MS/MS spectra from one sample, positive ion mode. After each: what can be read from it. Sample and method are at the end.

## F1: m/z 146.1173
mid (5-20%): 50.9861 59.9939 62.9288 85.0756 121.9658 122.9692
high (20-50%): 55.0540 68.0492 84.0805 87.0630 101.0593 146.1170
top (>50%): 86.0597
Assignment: Composition C7H16NO2+; not identified further. Confidence 1.00. RT 347 s. CE 35.
Annotated peaks: 146.1170 = C7H16NO2+ precursor; 101.0593 = C5H9O2+ (loss of C2H7N); 86.0597 = C4H8NO+ (loss of C3H8O); 84.0805 = C5H10N+ (loss of C2H6O2); 68.0492 = C4H6N+ (loss of C3H10O2); 55.0540 = C4H7+ (loss of C3H9NO2)

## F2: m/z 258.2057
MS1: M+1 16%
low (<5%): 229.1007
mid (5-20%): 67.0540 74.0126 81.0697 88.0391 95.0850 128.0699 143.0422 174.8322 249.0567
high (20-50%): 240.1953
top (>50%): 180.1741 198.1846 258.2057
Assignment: Ion C14H28NO3+, likely [M+H]+ of C14H27NO3; structure open. Class: Carboxylic acids and derivatives. Confidence 0.96. RT 348 s. CE 35.
Annotated peaks: 258.2057 = C14H28NO3+ precursor; 240.1953 = C14H26NO2+ (loss of H2O); 198.1846 = C12H24NO+ (loss of C2H4O2); 180.1741 = C12H22N+ (loss of C2H6O3); 128.0699 = C6H10NO2+; 95.0850 = C7H11+; 88.0391 = C3H6NO2+; 81.0697 = C6H9+; 67.0540 = C5H7+

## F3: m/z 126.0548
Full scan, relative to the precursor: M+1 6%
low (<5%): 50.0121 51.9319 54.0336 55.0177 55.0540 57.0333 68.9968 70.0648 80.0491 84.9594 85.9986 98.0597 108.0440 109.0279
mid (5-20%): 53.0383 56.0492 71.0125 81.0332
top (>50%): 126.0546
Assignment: Composition C6H8NO2+; not identified further. Confidence 1.00. RT 349 s. CE 35.
Annotated peaks: 126.0546 = C6H8NO2+ precursor; 109.0279 = C6H5O2+ (loss of NH3); 108.0440 = C6H6NO+ (loss of H2O); 98.0597 = C5H8NO+ (loss of CO); 81.0332 = C5H5O+ (loss of CH3NO); 80.0491 = C5H6N+ (loss of CH2O2); 71.0125 = C3H3O2+ (loss of C3H5N); 70.0648 = C4H8N+ (loss of C2O2); 68.9968 = C3HO2+ (loss of C3H7N); 57.0333 = C3H5O+ (loss of C3H3NO); 56.0492 = C3H6N+ (loss of C3H2O2); 55.0540 = C4H7+ (loss of C2HNO2); 55.0177 = C3H3O+ (loss of C3H5NO); 54.0336 = C3H4N+ (loss of C3H4O2); 53.0383 = C4H5+ (loss of C2H3NO2)

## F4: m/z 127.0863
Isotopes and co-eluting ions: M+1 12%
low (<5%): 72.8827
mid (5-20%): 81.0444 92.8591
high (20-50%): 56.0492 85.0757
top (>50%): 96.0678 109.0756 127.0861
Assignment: Ion C6H11N2O+, likely [M+H]+ of C6H10N2O; structure open. Confidence 0.74. RT 350 s. CE 35.
Annotated peaks: 127.0861 = C6H11N2O+ precursor; 109.0756 = C6H9N2+ (loss of H2O); 85.0757 = C4H9N2+ (loss of C2H2O); 81.0444 = C4H5N2+ (loss of C2H6O); 56.0492 = C3H6N+ (loss of C3H5NO)

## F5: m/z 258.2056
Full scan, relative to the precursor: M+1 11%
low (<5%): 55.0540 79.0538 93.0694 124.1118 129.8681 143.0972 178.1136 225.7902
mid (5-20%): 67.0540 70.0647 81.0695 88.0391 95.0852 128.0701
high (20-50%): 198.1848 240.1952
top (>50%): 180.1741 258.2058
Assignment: Ion C14H28NO3+, likely [M+H]+ of C14H27NO3; structure open. Class: Carboxylic acids and derivatives. Confidence 0.97. RT 350 s. CE 35.
Annotated peaks: 258.2058 = C14H28NO3+ precursor; 240.1952 = C14H26NO2+ (loss of H2O); 198.1848 = C12H24NO+ (loss of C2H4O2); 180.1741 = C12H22N+ (loss of C2H6O3); 128.0701 = C6H10NO2+; 124.1118 = C8H14N+; 95.0852 = C7H11+; 88.0391 = C3H6NO2+; 81.0695 = C6H9+; 79.0538 = C6H7+; 70.0647 = C4H8N+; 67.0540 = C5H7+; 55.0540 = C4H7+

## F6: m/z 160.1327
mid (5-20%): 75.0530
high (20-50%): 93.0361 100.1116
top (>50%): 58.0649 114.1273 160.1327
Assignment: Composition C8H18NO2+; not identified further. Class: Carboxylic acids and derivatives. Confidence 1.00. RT 351 s. CE 35.
Annotated peaks: 160.1327 = C8H18NO2+ precursor; 114.1273 = C7H16N+ (loss of CH2O2); 100.1116 = C6H14N+ (loss of C2H4O2); 58.0649 = C3H8N+

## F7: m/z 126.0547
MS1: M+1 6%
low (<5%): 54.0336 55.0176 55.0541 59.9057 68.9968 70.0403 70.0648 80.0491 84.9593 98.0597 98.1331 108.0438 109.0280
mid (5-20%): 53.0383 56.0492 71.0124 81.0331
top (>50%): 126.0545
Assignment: Ion C6H8NO2+, likely [M+H]+ of C6H7NO2; structure open. Confidence 0.99. RT 352 s. CE 35.
Possible structures for C6H7NO2 [M+H]+ (probability): 2-methyl-4H-1,4-oxazepin-5-one, CC1=CNC(=O)C=CO1, p=6%; Cc1occc(=O)c1N (in silico), p=4%; Cc1c(N)occc1=O (in silico), p=3%; not listed, p=87%
Annotated peaks: 126.0545 = C6H8NO2+ precursor; 109.0280 = C6H5O2+ (loss of NH3); 108.0438 = C6H6NO+ (loss of H2O); 98.0597 = C5H8NO+ (loss of CO); 81.0331 = C5H5O+ (loss of CH3NO); 80.0491 = C5H6N+ (loss of CH2O2); 71.0124 = C3H3O2+ (loss of C3H5N); 70.0648 = C4H8N+ (loss of C2O2); 68.9968 = C3HO2+ (loss of C3H7N); 56.0492 = C3H6N+ (loss of C3H2O2); 55.0541 = C4H7+ (loss of C2HNO2); 55.0176 = C3H3O+ (loss of C3H5NO); 54.0336 = C3H4N+ (loss of C3H4O2); 53.0383 = C4H5+ (loss of C2H3NO2)

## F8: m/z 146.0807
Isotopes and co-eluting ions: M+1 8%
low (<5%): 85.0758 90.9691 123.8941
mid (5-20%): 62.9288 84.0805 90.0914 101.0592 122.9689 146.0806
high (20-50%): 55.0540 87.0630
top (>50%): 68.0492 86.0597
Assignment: Ion C6H12NO3+, likely [M+H]+ of C6H11NO3; structure open. Confidence 0.97. RT 352 s. CE 35.
Possible structures for C6H11NO3 [M+H]+ (probability): COC(=O)C1CC(O)CN1, p=43%; not listed, p=57%
Annotated peaks: 146.0806 = C6H12NO3+ precursor; 101.0592 = C5H9O2+ (loss of CH3NO); 90.0914 = C4H12NO+ (loss of C2O2); 86.0597 = C4H8NO+ (loss of C2H4O2); 84.0805 = C5H10N+ (loss of CH2O3); 68.0492 = C4H6N+ (loss of C2H6O3); 55.0540 = C4H7+ (loss of C2H5NO3)

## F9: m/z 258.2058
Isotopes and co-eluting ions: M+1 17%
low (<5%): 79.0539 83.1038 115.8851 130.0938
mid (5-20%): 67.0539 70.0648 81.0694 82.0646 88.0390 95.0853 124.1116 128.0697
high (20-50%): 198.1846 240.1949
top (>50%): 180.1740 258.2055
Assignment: Ion C14H28NO3+, likely [M+H]+ of C14H27NO3; structure open. Class: Carboxylic acids and derivatives. Confidence 0.96. RT 353 s. CE 35.
Annotated peaks: 258.2055 = C14H28NO3+ precursor; 240.1949 = C14H26NO2+ (loss of H2O); 198.1846 = C12H24NO+ (loss of C2H4O2); 180.1740 = C12H22N+ (loss of C2H6O3); 128.0697 = C6H10NO2+; 124.1116 = C8H14N+; 95.0853 = C7H11+; 88.0390 = C3H6NO2+; 82.0646 = C5H8N+; 81.0694 = C6H9+; 79.0539 = C6H7+; 70.0648 = C4H8N+; 67.0539 = C5H7+

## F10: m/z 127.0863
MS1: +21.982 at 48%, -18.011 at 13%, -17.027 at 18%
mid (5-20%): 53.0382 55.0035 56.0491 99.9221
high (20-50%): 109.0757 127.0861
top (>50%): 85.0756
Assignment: Ion C6H11N2O+, likely [M+H]+ of C6H10N2O; structure open. Confidence 0.88. RT 354 s. CE 35.
Annotated peaks: 127.0861 = C6H11N2O+ precursor; 109.0757 = C6H9N2+ (loss of H2O); 85.0756 = C4H9N2+ (loss of C2H2O); 56.0491 = C3H6N+ (loss of C3H5NO); 53.0382 = C4H5+ (loss of C2H6N2O)

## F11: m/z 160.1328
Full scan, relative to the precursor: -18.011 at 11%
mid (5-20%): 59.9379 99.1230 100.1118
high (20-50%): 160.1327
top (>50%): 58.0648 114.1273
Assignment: Composition C8H18NO2+; not identified further. Class: Carboxylic acids and derivatives. Confidence 1.00. RT 354 s. CE 35.
Annotated peaks: 160.1327 = C8H18NO2+ precursor; 114.1273 = C7H16N+ (loss of CH2O2); 100.1118 = C6H14N+ (loss of C2H4O2); 58.0648 = C3H8N+

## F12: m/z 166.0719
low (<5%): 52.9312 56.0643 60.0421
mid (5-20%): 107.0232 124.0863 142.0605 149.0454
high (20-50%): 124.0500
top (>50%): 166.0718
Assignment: Ion C6H8N5O+, likely [M+H]+ of C6H7N5O; structure open. Confidence 0.97. RT 354 s. CE 35.
Possible structures for C6H7N5O [M+H]+ (probability): 7-MeG, Cn1cnc2nc(N)nc(O)c21, p=49%; 9-Methylguanine, Cn1cnc2c(O)nc(N)nc21, p=9%; not listed, p=42%
Annotated peaks: 166.0718 = C6H8N5O+ precursor; 149.0454 = C6H5N4O+ (loss of NH3); 124.0500 = C5H6N3O+ (loss of CH2N2); 107.0232 = C5H3N2O+ (loss of CH5N3)

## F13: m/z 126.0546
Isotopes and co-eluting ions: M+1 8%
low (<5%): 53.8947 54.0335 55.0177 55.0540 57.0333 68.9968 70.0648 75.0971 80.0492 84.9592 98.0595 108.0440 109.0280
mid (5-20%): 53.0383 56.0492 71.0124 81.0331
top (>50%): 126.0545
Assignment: Ion C6H8NO2+, likely [M+H]+ of C6H7NO2; structure open. Confidence 0.99. RT 355 s. CE 35.
Possible structures for C6H7NO2 [M+H]+ (probability): 2-methyl-4H-1,4-oxazepin-5-one, CC1=CNC(=O)C=CO1, p=6%; Cc1occc(=O)c1N (in silico), p=4%; Cc1c(N)occc1=O (in silico), p=3%; not listed, p=87%
Annotated peaks: 126.0545 = C6H8NO2+ precursor; 109.0280 = C6H5O2+ (loss of NH3); 108.0440 = C6H6NO+ (loss of H2O); 98.0595 = C5H8NO+ (loss of CO); 81.0331 = C5H5O+ (loss of CH3NO); 80.0492 = C5H6N+ (loss of CH2O2); 71.0124 = C3H3O2+ (loss of C3H5N); 70.0648 = C4H8N+ (loss of C2O2); 68.9968 = C3HO2+ (loss of C3H7N); 57.0333 = C3H5O+ (loss of C3H3NO); 56.0492 = C3H6N+ (loss of C3H2O2); 55.0540 = C4H7+ (loss of C2HNO2); 55.0177 = C3H3O+ (loss of C3H5NO); 54.0335 = C3H4N+ (loss of C3H4O2); 53.0383 = C4H5+ (loss of C2H3NO2)

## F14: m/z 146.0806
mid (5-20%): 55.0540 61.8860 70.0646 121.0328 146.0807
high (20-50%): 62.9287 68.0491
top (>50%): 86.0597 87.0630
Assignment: Ion C6H12NO3+, likely [M+H]+ of C6H11NO3; structure open. Confidence 0.95. RT 355 s. CE 35.
Possible structures for C6H11NO3 [M+H]+ (probability): COC(=O)C1CC(O)CN1, p=43%; not listed, p=57%
Annotated peaks: 146.0807 = C6H12NO3+ precursor; 86.0597 = C4H8NO+ (loss of C2H4O2); 70.0646 = C4H8N+ (loss of C2H4O3); 68.0491 = C4H6N+ (loss of C2H6O3); 55.0540 = C4H7+ (loss of C2H5NO3)

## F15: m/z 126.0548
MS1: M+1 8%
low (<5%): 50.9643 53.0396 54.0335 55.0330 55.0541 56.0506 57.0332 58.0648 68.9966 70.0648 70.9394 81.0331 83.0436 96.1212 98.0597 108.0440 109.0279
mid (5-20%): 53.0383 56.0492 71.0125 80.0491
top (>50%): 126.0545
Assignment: Ion C6H8NO2+, likely [M+H]+ of C6H7NO2; structure open. Confidence 0.98. RT 357 s. CE 35.
Possible structures for C6H7NO2 [M+H]+ (probability): 2-methyl-4H-1,4-oxazepin-5-one, CC1=CNC(=O)C=CO1, p=6%; Cc1occc(=O)c1N (in silico), p=4%; Cc1c(N)occc1=O (in silico), p=3%; not listed, p=87%
Annotated peaks: 126.0545 = C6H8NO2+ precursor; 109.0279 = C6H5O2+ (loss of NH3); 108.0440 = C6H6NO+ (loss of H2O); 98.0597 = C5H8NO+ (loss of CO); 81.0331 = C5H5O+ (loss of CH3NO); 80.0491 = C5H6N+ (loss of CH2O2); 71.0125 = C3H3O2+ (loss of C3H5N); 70.0648 = C4H8N+ (loss of C2O2); 68.9966 = C3HO2+ (loss of C3H7N); 57.0332 = C3H5O+ (loss of C3H3NO); 56.0492 = C3H6N+ (loss of C3H2O2); 55.0541 = C4H7+ (loss of C2HNO2); 54.0335 = C3H4N+ (loss of C3H4O2); 53.0383 = C4H5+ (loss of C2H3NO2)

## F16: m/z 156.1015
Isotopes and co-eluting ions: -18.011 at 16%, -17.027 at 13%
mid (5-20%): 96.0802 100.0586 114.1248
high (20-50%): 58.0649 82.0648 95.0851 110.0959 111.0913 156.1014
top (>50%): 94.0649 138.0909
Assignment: Ion C8H14NO2+, likely [M+H]+ of C8H13NO2; structure open. Confidence 0.88. RT 359 s. CE 35.
Possible structures for C8H13NO2 [M+H]+ (probability): 8-hydroxy-7-methyl-2,5,6,7-tetrahydro-1H-pyrrolizin-3-one, CC1CCN2C(=O)CCC12O, p=5%; 8-azabicyclo[3.2.1]octane-3-carboxylic acid, O=C(O)C1CC2CCC(C1)N2, p=3%; 8a-hydroxy-1,2,5,6,7,8-hexahydroindolizin-3-one, O=C1CCC2(O)CCCCN12, p=3%; not listed, p=89%
Annotated peaks: 156.1014 = C8H14NO2+ precursor; 138.0909 = C8H12NO+ (loss of H2O); 110.0959 = C7H12N+ (loss of CH2O2); 96.0802 = C6H10N+ (loss of C2H4O2); 95.0851 = C7H11+ (loss of CH3NO2); 94.0649 = C6H8N+ (loss of C2H6O2); 82.0648 = C5H8N+ (loss of C3H6O2); 58.0649 = C3H8N+ (loss of C5H6O2)

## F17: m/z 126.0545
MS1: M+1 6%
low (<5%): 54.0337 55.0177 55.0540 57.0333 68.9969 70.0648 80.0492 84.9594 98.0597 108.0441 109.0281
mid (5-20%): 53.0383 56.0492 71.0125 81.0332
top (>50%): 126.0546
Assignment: Ion C6H8NO2+, likely [M+H]+ of C6H7NO2; structure open. Confidence 0.99. RT 360 s. CE 35.
Possible structures for C6H7NO2 [M+H]+ (probability): 2-methyl-4H-1,4-oxazepin-5-one, CC1=CNC(=O)C=CO1, p=6%; Cc1occc(=O)c1N (in silico), p=4%; Cc1c(N)occc1=O (in silico), p=3%; not listed, p=87%
Annotated peaks: 126.0546 = C6H8NO2+ precursor; 109.0281 = C6H5O2+ (loss of NH3); 108.0441 = C6H6NO+ (loss of H2O); 98.0597 = C5H8NO+ (loss of CO); 81.0332 = C5H5O+ (loss of CH3NO); 80.0492 = C5H6N+ (loss of CH2O2); 71.0125 = C3H3O2+ (loss of C3H5N); 70.0648 = C4H8N+ (loss of C2O2); 68.9969 = C3HO2+ (loss of C3H7N); 57.0333 = C3H5O+ (loss of C3H3NO); 56.0492 = C3H6N+ (loss of C3H2O2); 55.0540 = C4H7+ (loss of C2HNO2); 55.0177 = C3H3O+ (loss of C3H5NO); 54.0337 = C3H4N+ (loss of C3H4O2); 53.0383 = C4H5+ (loss of C2H3NO2)

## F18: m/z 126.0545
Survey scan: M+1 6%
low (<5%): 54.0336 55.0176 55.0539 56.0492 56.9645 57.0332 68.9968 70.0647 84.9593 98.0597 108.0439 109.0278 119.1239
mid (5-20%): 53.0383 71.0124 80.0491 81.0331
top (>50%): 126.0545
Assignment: Composition C6H8NO2+; not identified further. Confidence 1.00. RT 363 s. CE 35.
Annotated peaks: 126.0545 = C6H8NO2+ precursor; 109.0278 = C6H5O2+ (loss of NH3); 108.0439 = C6H6NO+ (loss of H2O); 98.0597 = C5H8NO+ (loss of CO); 81.0331 = C5H5O+ (loss of CH3NO); 80.0491 = C5H6N+ (loss of CH2O2); 71.0124 = C3H3O2+ (loss of C3H5N); 70.0647 = C4H8N+ (loss of C2O2); 68.9968 = C3HO2+ (loss of C3H7N); 57.0332 = C3H5O+ (loss of C3H3NO); 56.0492 = C3H6N+ (loss of C3H2O2); 55.0539 = C4H7+ (loss of C2HNO2); 55.0176 = C3H3O+ (loss of C3H5NO); 54.0336 = C3H4N+ (loss of C3H4O2); 53.0383 = C4H5+ (loss of C2H3NO2)

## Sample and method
Source: Homo sapiens
MS platform: Obitrap ID-X Tribrid
Study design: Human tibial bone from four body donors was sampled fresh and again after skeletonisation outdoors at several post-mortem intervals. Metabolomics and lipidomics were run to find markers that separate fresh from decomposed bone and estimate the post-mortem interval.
Clinical group: deceased body donor
Decomposition stage: Skeletonised
Time: 872 days post-mortem
Material: tibial bone
Method: HILIC, positive ESI, metabolomics
Project: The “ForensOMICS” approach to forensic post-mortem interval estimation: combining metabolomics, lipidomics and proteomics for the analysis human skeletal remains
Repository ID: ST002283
